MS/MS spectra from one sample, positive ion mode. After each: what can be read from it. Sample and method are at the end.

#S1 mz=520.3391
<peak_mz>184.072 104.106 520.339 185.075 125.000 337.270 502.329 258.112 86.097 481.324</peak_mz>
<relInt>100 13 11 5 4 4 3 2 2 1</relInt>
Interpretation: LPC 18:2, C26H50NO7P, [M+H]+; lysophosphatidylcholine by its class-specific fragments. Eluted at 6.3 min.
Peaks: 520.339 C26H51NO7P+ (precursor); 104.106 C5H14NO+

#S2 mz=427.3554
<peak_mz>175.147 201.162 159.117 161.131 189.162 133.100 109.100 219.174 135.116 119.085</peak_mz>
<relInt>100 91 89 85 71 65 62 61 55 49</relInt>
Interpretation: Composition C29H47O2+; not identified further. Estimated probability 1.00. Eluted at 6.3 min.
Peaks: 219.174 C15H23O+; 201.162 C15H21+; 189.162 C14H21+; 175.147 C13H19+; 161.131 C12H17+; 159.117 C12H15+; 135.116 C10H15+; 133.100 C10H13+; 119.085 C9H11+; 109.100 C8H13+

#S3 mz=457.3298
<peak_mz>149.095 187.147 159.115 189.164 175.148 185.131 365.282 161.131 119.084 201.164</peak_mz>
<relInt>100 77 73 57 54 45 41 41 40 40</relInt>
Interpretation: C29H45O4+; most likely C29H44O4 as [M+H]+. No structure assigned. Estimated probability 0.84. Eluted at 6.4 min.
Structure candidates for C29H44O4 [M+H]+, most likely first: 30-Norhederagenin, C=C1CCC2(C(=O)O)CCC3(C)C(=CCC4C5(C)CCC(O)C(C)(CO)C5CCC43C)C2C1: 11%; CC(C)=CCCC1=C2C(CC3(C)C2CC(O)C2C4(C)CCC(O)C(C)C4CCC23C)OC1=O: 4%; other: 85%
Peaks: 365.282 C26H37O+ (C3H8O3 lost); 201.164 C15H21+; 189.164 C14H21+; 187.147 C14H19+; 185.131 C14H17+; 175.148 C13H19+; 161.131 C12H17+; 159.115 C12H15+; 149.095 C10H13O+; 119.084 C9H11+

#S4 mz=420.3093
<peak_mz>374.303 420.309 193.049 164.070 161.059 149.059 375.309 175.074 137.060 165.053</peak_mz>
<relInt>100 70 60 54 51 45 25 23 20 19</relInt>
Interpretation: C25H42NO4+; most likely C25H41NO4 as [M+H]+. No structure assigned. Estimated probability 0.95. Eluted at 6.4 min.
Structure candidates for C25H41NO4 [M+H]+, most likely first: CCCCCCCCCCCCCCCC1NC(C(=O)O)Cc2cc(O)c(O)cc21 (in silico): 16%; other: 84%
Peaks: 420.309 C25H42NO4+ (precursor); 374.303 C24H40NO2+ (CH2O2 lost); 193.049 C10H9O4+; 175.074 C11H11O2+; 165.053 C9H9O3+; 164.070 C9H10NO2+; 161.059 C10H9O2+; 149.059 C9H9O2+; 137.060 C8H9O2+

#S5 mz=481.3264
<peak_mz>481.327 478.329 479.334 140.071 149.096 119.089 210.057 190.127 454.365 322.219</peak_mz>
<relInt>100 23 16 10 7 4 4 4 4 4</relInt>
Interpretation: No annotation. Eluted at 6.4 min.

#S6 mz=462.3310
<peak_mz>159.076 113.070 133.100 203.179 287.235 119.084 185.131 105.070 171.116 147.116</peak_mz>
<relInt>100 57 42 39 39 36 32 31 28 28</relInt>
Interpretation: C26H44N3O4+; most likely C26H43N3O4 as [M+H]+. No structure assigned. Likely class: Carboxylic acids and derivatives. Estimated probability 0.94. Eluted at 6.6 min.
Peaks: 287.235 C20H31O+; 203.179 C15H23+; 185.131 C14H17+; 171.116 C13H15+; 159.076 C6H11N2O3+; 147.116 C11H15+; 133.100 C10H13+; 119.084 C9H11+; 113.070 C5H9N2O+; 105.070 C8H9+

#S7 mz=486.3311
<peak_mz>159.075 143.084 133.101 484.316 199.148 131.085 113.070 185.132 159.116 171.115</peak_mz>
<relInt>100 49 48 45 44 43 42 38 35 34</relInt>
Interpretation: Tentative: FA 22:6 amide of citrulline (C28H43N3O4, [M+H]+). Eluted at 6.6 min.
Peaks: 199.148 C15H19+; 185.132 C14H17+; 171.115 C13H15+; 159.116 C12H15+; 159.075 C6H11N2O3+; 143.084 C11H11+; 133.101 C10H13+; 131.085 C10H11+; 113.070 C5H9N2O+

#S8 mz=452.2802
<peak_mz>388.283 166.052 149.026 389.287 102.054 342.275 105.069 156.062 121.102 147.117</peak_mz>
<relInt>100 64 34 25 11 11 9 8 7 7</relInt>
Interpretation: C25H42NO4S+; most likely C25H41NO4S as [M+H]+. No structure assigned. Likely class: Carboxylic acids and derivatives. Estimated probability 0.97. Eluted at 6.7 min.
Peaks: 342.275 C23H36NO+; 166.052 C5H12NO3S+; 149.026 C5H9O3S+; 147.117 C11H15+; 121.102 C9H13+; 105.069 C8H9+; 102.054 C4H8NO2+

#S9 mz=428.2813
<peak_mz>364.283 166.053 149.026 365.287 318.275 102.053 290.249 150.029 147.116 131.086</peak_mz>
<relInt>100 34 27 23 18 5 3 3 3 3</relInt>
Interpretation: C23H42NO4S+; most likely C23H41NO4S as [M+H]+. No structure assigned. Likely class: Carboxylic acids and derivatives. Estimated probability 0.97. Eluted at 6.8 min.
Peaks: 318.275 C21H36NO+; 166.053 C5H12NO3S+; 149.026 C5H9O3S+; 102.053 C4H8NO2+

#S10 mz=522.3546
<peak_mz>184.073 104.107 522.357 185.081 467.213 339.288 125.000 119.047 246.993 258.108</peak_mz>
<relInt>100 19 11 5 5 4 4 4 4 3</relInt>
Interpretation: LPC 18:1, C26H52NO7P, [M+H]+; lysophosphatidylcholine by its class-specific fragments. Eluted at 6.8 min.
Peaks: 522.357 C26H53NO7P+ (precursor); 339.288 C21H39O3+; 185.081 C9H13O4+; 125.000 C2H6O4P+; 119.047 C8H7O+; 104.107 C5H14NO+

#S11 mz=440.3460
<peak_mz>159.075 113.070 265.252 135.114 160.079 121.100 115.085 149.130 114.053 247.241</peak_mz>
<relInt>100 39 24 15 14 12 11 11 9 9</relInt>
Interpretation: Tentative: FA 18:1 amide of citrulline (C24H45N3O4, [M+H]+). (N-acyl amide). Eluted at 6.9 min.
Peaks: 265.252 C18H33O+; 247.241 C18H31+; 159.075 C6H11N2O3+; 149.130 C11H17+; 135.114 C10H15+; 121.100 C9H13+; 115.085 C5H11N2O+; 114.053 C5H8NO2+; 113.070 C5H9N2O+

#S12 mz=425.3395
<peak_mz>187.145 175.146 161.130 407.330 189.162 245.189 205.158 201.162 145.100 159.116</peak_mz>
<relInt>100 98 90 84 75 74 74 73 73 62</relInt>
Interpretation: Composition C29H45O2+; not identified further. Estimated probability 1.00. Eluted at 7.0 min.
Peaks: 407.330 C29H43O+ (H2O lost); 245.189 C17H25O+; 205.158 C14H21O+; 201.162 C15H21+; 189.162 C14H21+; 187.145 C14H19+; 175.146 C13H19+; 161.130 C12H17+; 159.116 C12H15+; 145.100 C11H13+

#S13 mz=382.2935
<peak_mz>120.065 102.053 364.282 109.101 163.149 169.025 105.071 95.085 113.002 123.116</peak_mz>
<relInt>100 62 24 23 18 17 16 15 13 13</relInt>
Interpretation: Composition C22H40NO4+; not identified further. Likely class: Carboxylic acids and derivatives. Estimated probability 0.99. Eluted at 7.0 min.
Peaks: 364.282 C22H38NO3+ (H2O lost); 123.116 C9H15+; 120.065 C4H10NO3+; 109.101 C8H13+; 105.071 C8H9+; 102.053 C4H8NO2+; 95.085 C7H11+

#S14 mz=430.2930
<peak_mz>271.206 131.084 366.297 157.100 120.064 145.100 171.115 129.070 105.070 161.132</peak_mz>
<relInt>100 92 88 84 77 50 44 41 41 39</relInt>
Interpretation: C26H40NO4+; most likely C26H39NO4 as [M+H]+. No structure assigned. Estimated probability 0.82. Eluted at 7.0 min.
Peaks: 271.206 C19H27O+; 171.115 C13H15+; 161.132 C12H17+; 157.100 C12H13+; 145.100 C11H13+; 131.084 C10H11+; 129.070 C10H9+; 120.064 C4H10NO3+; 105.070 C8H9+

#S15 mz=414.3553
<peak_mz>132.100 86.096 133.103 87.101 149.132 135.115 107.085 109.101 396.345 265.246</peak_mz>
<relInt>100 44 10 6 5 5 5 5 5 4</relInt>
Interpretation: Composition C24H48NO4+; not identified further. Likely class: Carboxylic acids and derivatives. Estimated probability 1.00. Eluted at 7.2 min.
Peaks: 396.345 C24H46NO3+ (H2O lost); 149.132 C11H17+; 135.115 C10H15+; 132.100 C6H14NO2+; 109.101 C8H13+; 107.085 C8H11+; 86.096 C5H12N+

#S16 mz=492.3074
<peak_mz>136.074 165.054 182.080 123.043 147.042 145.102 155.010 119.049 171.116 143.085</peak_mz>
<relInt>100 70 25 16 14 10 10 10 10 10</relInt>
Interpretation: FA 22:6 amide of tyrosine, C31H41NO4, [M+H]+ (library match). Eluted at 7.2 min.
Peaks: 182.080 C9H12NO3+; 171.116 C13H15+; 165.054 C9H9O3+; 147.042 C9H7O2+; 145.102 C11H13+; 143.085 C11H11+; 136.074 C8H10NO+; 123.043 C7H7O2+; 119.049 C8H7O+

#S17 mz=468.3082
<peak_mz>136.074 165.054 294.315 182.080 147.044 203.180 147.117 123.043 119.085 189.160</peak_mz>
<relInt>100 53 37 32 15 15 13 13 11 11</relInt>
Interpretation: Level 3: C29H41NO4 | [M+H]+ | FA 20:4 amide of tyrosine or isomer. (N-acyl amide). Eluted at 7.3 min.
Peaks: 203.180 C15H23+; 182.080 C9H12NO3+; 165.054 C9H9O3+; 147.117 C11H15+; 147.044 C9H7O2+; 136.074 C8H10NO+; 123.043 C7H7O2+; 119.085 C9H11+

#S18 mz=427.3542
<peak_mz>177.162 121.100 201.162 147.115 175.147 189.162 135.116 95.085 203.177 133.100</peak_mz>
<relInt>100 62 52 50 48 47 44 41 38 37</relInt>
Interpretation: Composition C29H47O2+; not identified further. Estimated probability 1.00. Eluted at 7.3 min.
Peaks: 203.177 C15H23+; 201.162 C15H21+; 189.162 C14H21+; 177.162 C13H21+; 175.147 C13H19+; 147.115 C11H15+; 135.116 C10H15+; 133.100 C10H13+; 121.100 C9H13+; 95.085 C7H11+

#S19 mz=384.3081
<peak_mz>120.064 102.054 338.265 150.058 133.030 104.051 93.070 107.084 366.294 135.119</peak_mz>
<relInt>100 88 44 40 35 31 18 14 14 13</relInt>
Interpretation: Composition C22H42NO4+; not identified further. Likely class: Carboxylic acids and derivatives. Estimated probability 1.00. Eluted at 7.4 min.
Peaks: 366.294 C22H40NO3+ (H2O lost); 338.265 C20H36NO3+ (C2H6O lost); 120.064 C4H10NO3+; 107.084 C8H11+; 102.054 C4H8NO2+; 93.070 C7H9+

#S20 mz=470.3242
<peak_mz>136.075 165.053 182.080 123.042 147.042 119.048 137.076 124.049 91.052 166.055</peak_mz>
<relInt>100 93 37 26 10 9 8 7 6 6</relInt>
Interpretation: C29H44NO4+; most likely C29H43NO4 as [M+H]+. No structure assigned. Likely class: Carboxylic acids and derivatives. Estimated probability 0.98. Eluted at 7.4 min.
Peaks: 182.080 C9H12NO3+; 165.053 C9H9O3+; 147.042 C9H7O2+; 136.075 C8H10NO+; 123.042 C7H7O2+; 119.048 C8H7O+; 91.052 C7H7+

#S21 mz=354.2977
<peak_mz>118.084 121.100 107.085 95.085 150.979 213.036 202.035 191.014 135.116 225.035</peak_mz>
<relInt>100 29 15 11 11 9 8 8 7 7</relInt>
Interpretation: C21H40NO3+; most likely C21H39NO3 as [M+H]+. No structure assigned. Likely class: Carboxylic acids and derivatives. Estimated probability 0.90. Eluted at 7.5 min.
Peaks: 135.116 C10H15+; 121.100 C9H13+; 118.084 C5H12NO2+; 107.085 C8H11+; 95.085 C7H11+

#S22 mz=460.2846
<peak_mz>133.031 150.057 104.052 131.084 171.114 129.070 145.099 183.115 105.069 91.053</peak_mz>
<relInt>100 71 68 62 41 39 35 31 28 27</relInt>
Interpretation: FA 22:6 amide of methionine, C27H41NO3S, [M+H]+ (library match). The chain is known only by its carbons and double bonds. Eluted at 7.6 min.
Peaks: 183.115 C14H15+; 171.114 C13H15+; 150.057 C5H12NO2S+; 145.099 C11H13+; 133.031 C5H9O2S+; 131.084 C10H11+; 129.070 C10H9+; 105.069 C8H9+; 104.052 C4H10NS+; 91.053 C7H7+

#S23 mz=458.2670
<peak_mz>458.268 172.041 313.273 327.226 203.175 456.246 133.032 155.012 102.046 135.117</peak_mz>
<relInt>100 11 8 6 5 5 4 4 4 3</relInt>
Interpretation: C25H41NNaO3S+; most likely C25H41NO3S as [M+Na]+. No structure assigned. Likely class: Carboxylic acids and derivatives. This ion alone may not settle the call. Estimated probability 0.93. Eluted at 7.6 min.
Peaks: 458.268 C25H41NNaO3S+ (precursor); 313.273 C19H37O3+; 172.041 C7H10NO2S+; 135.117 C10H15+; 133.032 C5H9O2S+

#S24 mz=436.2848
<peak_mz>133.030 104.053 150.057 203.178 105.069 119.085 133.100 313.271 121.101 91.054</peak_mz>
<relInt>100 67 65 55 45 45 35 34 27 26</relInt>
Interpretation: C25H42NO3S+; most likely C25H41NO3S as [M+H]+. No structure assigned. Likely class: Carboxylic acids and derivatives. Estimated probability 0.97. Eluted at 7.7 min.
Peaks: 313.271 C19H37O3+; 203.178 C15H23+; 150.057 C5H12NO2S+; 133.100 C10H13+; 133.030 C5H9O2S+; 121.101 C9H13+; 119.085 C9H11+; 105.069 C8H9+; 104.053 C4H10NS+; 91.054 C7H7+

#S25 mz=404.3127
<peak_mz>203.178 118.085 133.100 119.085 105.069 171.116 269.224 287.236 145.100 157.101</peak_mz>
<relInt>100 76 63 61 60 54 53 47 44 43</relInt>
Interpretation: C25H42NO3+; most likely C25H41NO3 as [M+H]+. No structure assigned. Likely class: Carboxylic acids and derivatives. Estimated probability 0.97. Eluted at 7.7 min.
Peaks: 287.236 C20H31O+; 269.224 C20H29+; 203.178 C15H23+; 171.116 C13H15+; 157.101 C12H13+; 145.100 C11H13+; 133.100 C10H13+; 119.085 C9H11+; 118.085 C5H12NO2+; 105.069 C8H9+

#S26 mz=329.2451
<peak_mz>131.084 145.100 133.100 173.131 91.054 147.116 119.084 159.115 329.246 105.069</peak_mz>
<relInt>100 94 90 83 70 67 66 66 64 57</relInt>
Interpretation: Composition C22H33O2+; not identified further. Estimated probability 1.00. Eluted at 7.8 min.
Peaks: 329.246 C22H33O2+ (precursor); 173.131 C13H17+; 159.115 C12H15+; 147.116 C11H15+; 145.100 C11H13+; 133.100 C10H13+; 131.084 C10H11+; 119.084 C9H11+; 105.069 C8H9+; 91.054 C7H7+

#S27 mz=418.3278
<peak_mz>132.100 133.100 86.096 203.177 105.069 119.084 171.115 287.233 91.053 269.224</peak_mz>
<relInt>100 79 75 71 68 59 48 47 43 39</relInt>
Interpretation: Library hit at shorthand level: FA 20:4 amide of leucine | C26H43NO3 | [M+H]+. Double-bond position and branching are not determined. Belongs to N-acyl amide. Eluted at 7.9 min.
Peaks: 287.233 C20H31O+; 269.224 C20H29+; 203.177 C15H23+; 171.115 C13H15+; 133.100 C10H13+; 132.100 C6H14NO2+; 119.084 C9H11+; 105.069 C8H9+; 91.053 C7H7+; 86.096 C5H12N+

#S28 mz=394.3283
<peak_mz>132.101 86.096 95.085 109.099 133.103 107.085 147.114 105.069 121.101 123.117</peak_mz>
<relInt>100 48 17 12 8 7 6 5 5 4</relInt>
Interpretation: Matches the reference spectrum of FA 18:2 amide of leucine: C24H43NO3, ion [M+H]+. Eluted at 7.9 min.
Peaks: 147.114 C11H15+; 132.101 C6H14NO2+; 123.117 C9H15+; 121.101 C9H13+; 109.099 C8H13+; 107.085 C8H11+; 105.069 C8H9+; 95.085 C7H11+; 86.096 C5H12N+

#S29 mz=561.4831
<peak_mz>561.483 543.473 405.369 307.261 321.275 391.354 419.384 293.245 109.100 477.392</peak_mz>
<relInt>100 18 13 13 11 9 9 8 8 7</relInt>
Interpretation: Composition C36H65O4+; not identified further. Likely class: Fatty Acyls. Estimated probability 1.00. Eluted at 8.0 min.
Peaks: 561.483 C36H65O4+ (precursor); 543.473 C36H63O3+ (H2O lost); 477.392 C30H53O4+ (C6H12 lost); 419.384 C28H51O2+; 405.369 C27H49O2+; 391.354 C26H47O2+; 321.275 C21H37O2+; 307.261 C20H35O2+; 293.245 C19H33O2+; 109.100 C8H13+

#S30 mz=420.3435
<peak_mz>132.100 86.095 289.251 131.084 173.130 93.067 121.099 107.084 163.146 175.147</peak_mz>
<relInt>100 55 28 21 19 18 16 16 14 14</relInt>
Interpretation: C26H45NO3, [M+H]+: FA 20:3 amide of leucine or an isomer (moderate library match). Eluted at 8.1 min.
Peaks: 289.251 C20H33O+; 175.147 C13H19+; 173.130 C13H17+; 163.146 C12H19+; 132.100 C6H14NO2+; 131.084 C10H11+; 121.099 C9H13+; 107.084 C8H11+; 86.095 C5H12N+

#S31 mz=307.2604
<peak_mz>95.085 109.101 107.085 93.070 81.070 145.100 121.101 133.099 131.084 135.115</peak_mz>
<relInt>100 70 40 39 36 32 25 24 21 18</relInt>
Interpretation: Composition C20H35O2+; not identified further. Estimated probability 0.99. Eluted at 8.1 min.
Peaks: 145.100 C11H13+; 135.115 C10H15+; 133.099 C10H13+; 131.084 C10H11+; 121.101 C9H13+; 109.101 C8H13+; 107.085 C8H11+; 95.085 C7H11+; 93.070 C7H9+; 81.070 C6H9+

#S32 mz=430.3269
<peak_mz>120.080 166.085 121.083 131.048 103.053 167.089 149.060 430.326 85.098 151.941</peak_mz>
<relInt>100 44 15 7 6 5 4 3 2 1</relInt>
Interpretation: C27H44NO3+; most likely C27H43NO3 as [M+H]+. No structure assigned. Estimated probability 1.00. Eluted at 8.3 min.
Peaks: 430.326 C27H44NO3+ (precursor); 166.085 C9H12NO2+; 131.048 C9H7O+; 120.080 C8H10N+; 103.053 C8H7+

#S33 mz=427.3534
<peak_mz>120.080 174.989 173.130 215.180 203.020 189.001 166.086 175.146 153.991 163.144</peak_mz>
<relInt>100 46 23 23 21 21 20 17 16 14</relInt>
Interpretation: Unassigned. Eluted at 8.3 min.

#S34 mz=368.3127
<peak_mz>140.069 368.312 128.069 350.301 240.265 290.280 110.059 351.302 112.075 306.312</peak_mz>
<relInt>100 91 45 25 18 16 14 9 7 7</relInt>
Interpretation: Composition C22H42NO3+; not identified further. Estimated probability 0.94. Eluted at 8.4 min.
Peaks: 368.312 C22H42NO3+ (precursor); 350.301 C22H40NO2+ (H2O lost); 306.312 C21H40N+ (CH2O3 lost); 290.280 C20H36N+ (C2H6O3 lost); 240.265 C16H34N+; 140.069 C7H10NO2+; 128.069 C6H10NO2+; 112.075 C6H10NO+; 110.059 C6H8NO+

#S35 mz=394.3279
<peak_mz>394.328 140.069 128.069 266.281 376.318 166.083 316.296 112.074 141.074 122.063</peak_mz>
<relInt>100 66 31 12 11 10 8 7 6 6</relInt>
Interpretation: Composition C24H44NO3+; not identified further. Estimated probability 0.96. Eluted at 8.5 min.
Peaks: 394.328 C24H44NO3+ (precursor); 376.318 C24H42NO2+ (H2O lost); 316.296 C22H38N+ (C2H6O3 lost); 266.281 C18H36N+; 166.083 C9H12NO2+; 140.069 C7H10NO2+; 128.069 C6H10NO2+; 112.074 C6H10NO+

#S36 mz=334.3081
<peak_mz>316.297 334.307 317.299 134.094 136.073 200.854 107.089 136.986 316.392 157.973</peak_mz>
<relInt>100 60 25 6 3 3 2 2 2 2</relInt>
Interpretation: Composition C22H40NO+; not identified further. Estimated probability 0.99. Eluted at 8.6 min.
Peaks: 334.307 C22H40NO+ (precursor); 316.297 C22H38N+ (H2O lost); 134.094 C9H12N+

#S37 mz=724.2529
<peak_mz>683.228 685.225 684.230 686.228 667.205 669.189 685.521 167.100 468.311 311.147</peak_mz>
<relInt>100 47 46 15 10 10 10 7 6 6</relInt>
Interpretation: Not annotated. Eluted at 9.1 min.

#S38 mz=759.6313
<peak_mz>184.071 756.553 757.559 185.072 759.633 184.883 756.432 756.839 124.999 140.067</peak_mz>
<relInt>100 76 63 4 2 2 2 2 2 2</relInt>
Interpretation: [M+H]+ of SM 38:1;O2, C43H87N2O6P (rule-based lipid annotation). Eluted at 9.2 min.
Peaks: 759.633 C43H88N2O6P+ (precursor); 184.071 C5H15NO4P+

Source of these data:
Organism or sample type: Mus musculus
MS platform: impact
This injection: extract: methanol-water (1:1); health: healthy; method: C18 RP-UHPLC, Bruker Maxis Impact, positive ESI; material: caecum tissue
Title: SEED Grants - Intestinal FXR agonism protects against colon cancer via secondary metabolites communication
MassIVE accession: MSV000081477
